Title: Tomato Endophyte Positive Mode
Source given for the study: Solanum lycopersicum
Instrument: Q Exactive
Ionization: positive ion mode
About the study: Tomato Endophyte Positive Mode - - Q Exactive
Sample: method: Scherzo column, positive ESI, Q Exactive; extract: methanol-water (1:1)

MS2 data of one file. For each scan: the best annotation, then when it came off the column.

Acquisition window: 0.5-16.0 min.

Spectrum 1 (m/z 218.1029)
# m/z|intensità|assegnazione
70.066|15|C4H8N+
84.045|2|
84.081|9|C5H10N+
85.029|5|C4H5O2+
100.076|2|C5H10NO+
103.039|17|
116.071|6|C5H10NO2+
126.092|5|
128.071|25|C6H10NO2+ loss of C3H6O3
172.097|100|C8H14NO3+ loss of CH2O2
200.092|2|C9H14NO4+ loss of H2O
200.129|6|
218.103|93|precursor
Annotation: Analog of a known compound (O=C(O)C1CCCN1CC(O)C(O)CO); mass difference -2.0157, -H2. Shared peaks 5, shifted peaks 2. So [M+H]+ of C9H15NO5. Reads as two fewer hydrogens (one more ring or double bond). The scaffold is a hypothesis. RT = 1.97 min

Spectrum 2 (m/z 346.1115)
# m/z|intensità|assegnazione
84.081|4|
129.102|4|
134.033|13|
142.048|3|
166.049|6|C6H9NNaO3+
184.059|100|C6H11NNaO4+
226.083|3|
234.998|5|
346.112|23|precursor
Annotation: Ion C12H21NNaO9+, likely [M+Na]+ of C12H21NO9; structure open. RT = 1.81 min

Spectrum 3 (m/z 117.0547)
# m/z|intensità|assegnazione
70.066|4|
71.013|10|C3H3O2+ loss of C2H6O
71.050|100|C4H7O+ loss of CH2O2
72.937|4|
73.029|45|C3H5O2+ loss of C2H4O
81.034|13|C5H5O+ loss of 2 H2O
87.044|5|C4H7O2+ loss of CH2O
93.037|4|
94.036|4|
94.944|3|
97.008|3|
99.044|73|C5H7O2+ loss of H2O
115.055|6|
117.055|43|precursor
Annotation: Ion C5H9O3+, likely [M+H]+ of C5H8O3; structure open. RT = 2.94 min

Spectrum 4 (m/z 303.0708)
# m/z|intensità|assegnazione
95.013|11|C5H3O2+
99.044|9|C5H7O2+
127.039|100|C6H7O3+
135.044|5|C8H7O2+
141.018|5|C6H5O4+
151.039|6|C8H7O3+
155.034|8|C7H7O4+
169.050|8|C8H9O4+
195.066|5|C10H11O4+
197.045|5|C9H9O5+
239.055|5|C11H11O6+ loss of CH2O2 + H2O
257.066|8|C11H13O7+ loss of CH2O2
285.060|13|C12H13O8+ loss of H2O
303.071|28|precursor
Annotation: Level 4: C12H15O9+. RT = 3.85 min

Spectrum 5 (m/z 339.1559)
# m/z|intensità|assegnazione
132.081|4|
160.076|100|C10H10NO+
172.076|6|C11H10NO+
174.076|5|C7H12NO4+
184.076|2|
201.103|12|C12H13N2O+
274.109|2|
292.118|8|C15H18NO5+ loss of CH5NO
303.134|3|
304.118|9|C16H18NO5+ loss of H2O + NH3
321.145|16|C16H21N2O5+ loss of H2O
339.157|7|precursor
Annotation: Ion C16H23N2O6+, likely [M+H]+ of C16H22N2O6; structure open. RT = 2.80 min.
Candidates for C16H22N2O6 [M+H]+, with the chance of each: 11% Oc1ccc2[nH]cc(CCNCC3(O)OCC(O)C(O)C3O)c2c1; 4% OCC1OC(O)C(NCCc2c[nH]c3ccc(O)cc23)C(O)C1O (in silico); 4% OCC1OC(NCCc2c[nH]c3ccc(O)cc23)C(O)C(O)C1O (in silico); 81% not listed

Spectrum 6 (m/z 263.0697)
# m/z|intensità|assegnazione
80.050|14|C5H6N+
84.045|10|C4H6NO+
85.029|16|C4H5O2+
97.011|7|C5H5S+
102.055|5|C4H8NO2+
114.037|14|C5H8NS+
116.017|10|C4H6NOS+
142.032|100|C6H8NOS+
160.043|22|C6H10NO2S+
162.022|5|C5H8NO3S+
170.027|28|C7H8NO2S+ loss of C2H7NO3
199.054|6|C8H11N2O2S+ loss of CH2O2 + H2O
245.059|9|C9H13N2O4S+ loss of H2O
263.070|12|precursor
Annotation: The ion is C9H15N2O5S+. Likely class: Carboxylic acids and derivatives. RT = 5.04 min.
Candidates for C9H16N2O6S [M+H-H2O]+, with the chance of each: 16% O=C(O)CCC(O)NC(CS)C(=O)NCC(=O)O (in silico); 84% not listed

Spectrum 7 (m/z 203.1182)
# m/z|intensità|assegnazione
86.097|7|
132.102|3|
159.068|4|
159.081|3|
160.076|30|C10H10NO+ loss of C2H5N
171.068|7|
174.092|59|C11H12NO+ loss of CH3N
184.076|4|
186.092|100|C12H12NO+ loss of NH3
203.119|4|precursor
Annotation: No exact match. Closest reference: a known compound, COc1cc2c(cn1)C1NCCC1CC2 ([M+H]+ 205.1335), shifted by -2.0157 (-H2). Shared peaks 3, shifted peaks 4. Formula C12H14N2O, [M+H]+. The link is tentative. RT = 3.53 min

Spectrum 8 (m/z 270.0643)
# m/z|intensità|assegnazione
86.990|15|C3H3OS+
97.029|15|C5H5O2+
100.022|30|C4H6NS+
102.055|56|C4H8NO2+
120.066|51|C4H10NO3+
122.027|45|C3H8NO2S+
146.027|21|C5H8NO2S+
148.061|32|C5H10NO4+
164.038|17|C5H10NO3S+
166.071|38|C5H12NO5+
188.038|15|C7H10NO3S+ loss of CH6O4
206.049|25|C7H12NO4S+ loss of CH2O2 + H2O
224.059|92|C7H14NO5S+ loss of CH2O2
270.064|100|precursor
Annotation: Ion C8H16NO7S+, likely [M+H]+ of C8H15NO7S; structure open. Likely class: Carboxylic acids and derivatives. RT = 4.04 min.
Candidates for C8H15NO7S [M+H]+, with the chance of each: 7% O=C(O)C(CS)NCC(O)C(O)C(O)C(=O)O (in silico); 6% O=C(O)C(CS)NC(C(=O)O)C(O)C(O)CO (in silico); 87% not listed

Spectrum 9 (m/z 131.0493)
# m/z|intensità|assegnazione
71.930|17|
72.938|5|
85.048|4|
89.940|5|
90.948|4|
95.049|4|
103.054|100|C8H7+ loss of CO
107.951|14|
125.961|29|
131.049|2|precursor
Annotation: Neutral formula C9H8O2 ([M+H-H2O]+); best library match Cinnamic acid, SMILES O=C(O)C=Cc1ccccc1. Class: Phenylpropanoids and polyketides / Cinnamic acids and derivatives. RT = 3.36 min

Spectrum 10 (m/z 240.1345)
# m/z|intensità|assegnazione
83.061|3|C4H7N2+
95.061|4|C5H7N2+
110.072|100|C5H8N3+
135.044|4|
156.077|76|C6H10N3O2+ loss of C5H8O
194.130|10|C10H16N3O+ loss of CH2O2
222.130|3|
240.137|20|precursor
Annotation: Level 3: related to the [M+H]+ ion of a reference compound, CCC(=O)NC(Cc1c[nH]cn1)C(=O)O, with +C2H4 (+28.0313 Da). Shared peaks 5, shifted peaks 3. Formula C11H17N3O3, [M+H]+. RT = 3.28 min

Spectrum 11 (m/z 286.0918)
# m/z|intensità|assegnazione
85.029|3|
96.044|2|
106.029|16|C6H4NO+
124.039|100|C6H6NO2+
250.071|6|C12H12NO5+ loss of 2 H2O
268.082|3|
286.092|37|precursor
Annotation: The ion is C12H16NO7+. RT = 3.69 min.
Candidates, with the chance of each: 25% Buchananine, O=C(OCC1OC(O)C(O)C(O)C1O)c1cccnc1 as [M+H]+; 6% O=CC(O)C(O)C(O)C(O)COC(=O)c1ccncc1 as [M+H]+; 5% O=CC(O)C(O)C(O)C(O)COC(=O)c1cccnc1 as [M+H]+; 3% N-Glucosylnicotinate, O=C(O)c1ccc[n+](C2OC(CO)C(O)C(O)C2O)c1 as [M]+; 61% not listed

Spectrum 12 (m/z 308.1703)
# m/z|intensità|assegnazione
81.070|12|C6H9+
86.097|47|C5H12N+
95.086|8|C7H11+
97.029|23|C5H5O2+
102.055|15|C4H8NO2+
112.039|10|C5H6NO2+
127.039|10|C6H7O3+
128.107|8|C7H14NO+
146.118|31|C7H16NO2+
212.129|17|C11H18NO3+ loss of C2H8O4
224.128|15|C12H18NO3+ loss of CH8O4
230.140|20|C11H20NO4+ loss of C2H6O3
272.149|100|C13H22NO5+ loss of 2 H2O
290.160|82|C13H24NO6+ loss of H2O
Annotation: Ion C13H26NO7+, likely [M+H]+ of C13H25NO7; structure open. Likely class: Carboxylic acids and derivatives. RT = 6.21 min

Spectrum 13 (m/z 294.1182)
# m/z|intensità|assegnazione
72.081|33|C4H10N+
84.045|23|C4H6NO+
114.092|17|C6H12NO+
120.081|44|C8H10N+
130.050|30|C5H8NO3+
147.077|22|
150.092|100|C9H12NO+
196.097|45|C10H14NO3+ loss of CH6O5
212.092|16|C10H14NO4+ loss of CH6O4
230.103|70|C10H16NO5+ loss of CH2O2 + H2O
248.113|42|C10H18NO6+ loss of CH2O2
258.097|93|C11H16NO6+ loss of 2 H2O
276.108|40|C11H18NO7+ loss of H2O
294.118|41|precursor
Annotation: Ion C11H20NO8+, likely [M+H]+ of C11H19NO8; structure open. RT = 2.98 min.
Candidates for C11H19NO8 [M+H]+, with the chance of each: 17% CC(C)C(NC(=O)C1OC(O)C(O)C(O)C1O)C(=O)O (in silico); 3% CC(C)C(NC(=O)C(O)C(O)C(O)C(O)C=O)C(=O)O (in silico); 80% not listed

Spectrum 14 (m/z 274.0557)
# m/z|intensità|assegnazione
81.034|21|C5H5O+
88.040|15|C3H6NO2+
95.049|50|C6H7O+
96.045|28|C5H6NO+
97.029|30|C5H5O2+
120.045|14|C7H6NO+
122.060|100|C7H8NO+
148.040|16|C8H6NO2+
152.035|40|C7H6NO3+
166.050|82|C8H8NO3+
194.045|76|C9H8NO4+ loss of CH4O4
210.040|40|C9H8NO5+ loss of CH2O2 + H2O
212.056|50|C9H10NO5+ loss of CH2O3
274.056|21|precursor
Annotation: Best ion formula, uncertain: C10H12NO8+. RT = 4.32 min

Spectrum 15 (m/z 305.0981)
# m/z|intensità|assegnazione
81.034|35|C5H5O+
84.045|55|C4H6NO+
96.045|13|C5H6NO+
97.029|42|C5H5O2+
130.050|61|C5H8NO3+
134.060|27|C8H8NO+
162.055|30|C9H8NO2+
180.066|12|C9H10NO3+
208.061|100|C10H10NO4+ loss of CH7NO4
225.087|25|C10H13N2O4+ loss of CH4O4
252.051|14|C11H10NO6+ loss of 2 H2O + NH3
270.061|16|C11H12NO7+ loss of H2O + NH3
287.088|27|C11H15N2O7+ loss of H2O
305.097|11|precursor
Annotation: Formula only (level 4): C11H16N2O8, [M+H]+. RT = 2.06 min

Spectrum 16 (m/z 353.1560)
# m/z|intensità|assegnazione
81.034|27|C5H5O+
84.045|21|C4H6NO+
97.029|28|C5H5O2+
111.044|15|C6H7O2+
128.071|68|C6H10NO2+
130.050|14|C5H8NO3+
130.087|46|C6H12NO2+
160.076|25|C10H10NO+
174.076|100|C7H12NO4+
208.061|76|C10H10NO4+
238.071|22|C11H12NO5+
256.082|14|C11H14NO6+ loss of C2H11NO3
269.114|80|C12H17N2O5+ loss of CH8O4
317.135|45|C13H21N2O7+ loss of 2 H2O
Annotation: Ion C13H25N2O9+, likely [M+H]+ of C13H24N2O9; structure open. Likely class: Carboxylic acids and derivatives. RT = 1.20 min

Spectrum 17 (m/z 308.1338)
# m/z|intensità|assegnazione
81.034|29|C5H5O+
86.097|39|C5H12N+
97.029|14|C5H5O2+
128.107|18|C7H14NO+
164.107|51|C10H14NO+
210.113|45|C11H16NO3+ loss of CH6O5
226.108|15|C11H16NO4+ loss of CH6O4
244.118|73|C11H18NO5+ loss of CH2O2 + H2O
262.129|47|C11H20NO6+ loss of CH2O2
272.113|100|C12H18NO6+ loss of 2 H2O
272.148|16|
290.123|48|C12H20NO7+ loss of H2O
290.159|14|
308.134|39|precursor
Annotation: Ion C12H22NO8+, likely [M+H]+ of C12H21NO8; structure open. Likely class: Carboxylic acids and derivatives. RT = 5.73 min.
Candidates for C12H21NO8 [M+H]+, with the chance of each: 11% CC(C)CC(NC(=O)C(O)C(O)C(O)C(O)C=O)C(=O)O (in silico); 5% CC(C)CC(NC(=O)C1OC(O)C(O)C(O)C1O)C(=O)O (in silico); 84% not listed

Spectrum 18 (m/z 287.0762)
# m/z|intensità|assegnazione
83.049|100|C5H7O+
85.029|46|C4H5O2+
95.049|27|C6H7O+
111.044|54|C6H7O2+
113.024|32|C5H5O3+
123.008|12|
124.040|20|
125.043|20|
129.055|14|C6H9O3+
137.024|13|C7H5O3+
141.018|32|C6H5O4+
151.039|19|C8H7O3+
157.050|21|C7H9O4+
179.034|14|C9H7O4+
Annotation: Best ion formula, uncertain: C12H15O8+. RT = 2.76 min

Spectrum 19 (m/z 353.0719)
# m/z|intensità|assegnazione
71.013|95|C3H3O2+
73.029|28|C3H5O2+
85.029|62|C4H5O2+
97.029|100|C5H5O2+
101.023|19|C4H5O3+
103.039|10|C4H7O3+
113.023|10|C5H5O3+
127.039|32|C6H7O3+
131.034|7|C5H7O4+
139.039|23|C7H7O3+
141.018|17|C6H5O4+
149.045|10|C5H9O5+
177.040|9|C6H9O6+
183.029|16|C8H7O5+
Annotation: The ion is C12H17O12+. RT = 4.49 min

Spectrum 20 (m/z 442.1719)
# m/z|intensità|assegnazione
85.028|5|C4H5O2+
87.044|16|C4H7O2+
115.039|100|C5H7O3+
120.081|24|C8H10N+
136.062|4|
166.086|8|C9H12NO2+
Annotation: Ion C20H28NO10+, likely [M+H]+ of C20H27NO10; structure open. Likely class: Carboxylic acids and derivatives. RT = 3.41 min.
Candidates, with the chance of each: 9% O=C(CCCC(=O)OC1OC(CO)C(O)C(O)C1O)NC(Cc1ccccc1)C(=O)O as [M+H]+ (in silico); 5% C=C(C(=O)OCC1OC(OC(=O)C=Cc2ccccc2)C(O)C(O)C1O)C(O)CO as [M+NH4]+; 3% COC(=O)CCC(=O)NC(Cc1ccccc1)C(=O)OC1OC(CO)C(O)C(O)C1O as [M+H]+ (in silico); 83% not listed
